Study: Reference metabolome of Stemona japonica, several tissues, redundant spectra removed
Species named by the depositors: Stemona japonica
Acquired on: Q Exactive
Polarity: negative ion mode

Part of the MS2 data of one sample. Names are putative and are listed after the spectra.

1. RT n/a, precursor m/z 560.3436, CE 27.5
281.2485 100 C18H33O2-
253.0928 11 C9H17O8-
282.2510 3
71.0138 3
101.0244 2
59.0137 2
89.0245 2
2. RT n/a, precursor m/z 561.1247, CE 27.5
447.0930 100 C21H19O11- (loss of C5H6O3)
285.0403 72 C15H9O6-
284.0325 62 C15H8O6-•
255.0297 37
227.0349 16 C13H7O4-
229.0502 9 C13H9O4-
59.0139 5 C2H3O2-
561.1174 5
257.0459 5 C14H9O5-
448.0961 5
113.0245 4 C5H5O3-
256.0372 3
139.0404 3
71.0136 3
101.0245 2
286.0438 2
107.0139 2
3. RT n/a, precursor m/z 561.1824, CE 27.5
155.0350 100 C7H7O4-
561.1828 76 C24H33O15- (precursor)
95.0138 23 C5H3O2-
93.0346 16 C6H5O-
59.0138 13 C2H3O2-
101.0245 11 C4H5O3-
71.0138 9 C3H3O2-
123.0452 9 C7H7O2-
173.0453 9 C7H9O5-
89.0246 5 C3H5O3-
329.0875 4 C14H17O9-
111.0453 4 C6H7O2-
116.9285 4
67.0188 4
135.0452 3
68.9982 3
113.0247 3
61.9883 2
85.0295 2
119.0352 2
69.0346 2
96.9600 2
4. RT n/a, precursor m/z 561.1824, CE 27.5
155.0350 100 C7H7O4-
561.1828 76 C24H33O15- (precursor)
95.0138 23 C5H3O2-
93.0346 16 C6H5O-
59.0138 13 C2H3O2-
101.0245 11 C4H5O3-
71.0138 9 C3H3O2-
123.0452 9 C7H7O2-
173.0453 9 C7H9O5-
89.0246 5 C3H5O3-
329.0875 4 C14H17O9-
111.0453 4 C6H7O2-
116.9285 4
67.0188 4
135.0452 3
68.9982 3
113.0247 3
61.9883 2
85.0295 2
119.0352 2
69.0346 2
96.9600 2
5. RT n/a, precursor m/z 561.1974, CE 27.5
151.0400 100 C8H7O3-
357.1342 96 C20H21O6-
136.0166 78 C7H4O3-•
59.0138 17 C2H3O2-
73.0294 12 C3H5O2-
61.9883 10
101.0244 9 C4H5O3-
121.0295 6 C7H5O2-
342.1111 5
71.0139 5 C3H3O2-
122.0372 4
358.1380 4
113.0243 3
83.0138 3
225.0777 3
161.0457 2
108.0215 2
137.0254 2
339.1217 2

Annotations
1 (560.3436): Precursor ion composition C28H50NO10-; no structure assigned.
2 (561.1247): Likely formula C26H26O14 ([M-H]-, ion C26H25O14-).
3 (561.1824): The ion is C24H33O15-. Estimated probability 0.96.
4 (561.1824): The ion is C24H33O15-. Estimated probability 0.96.
5 (561.1974): The ion is C28H33O12-. Likely class: Lignan glycosides.
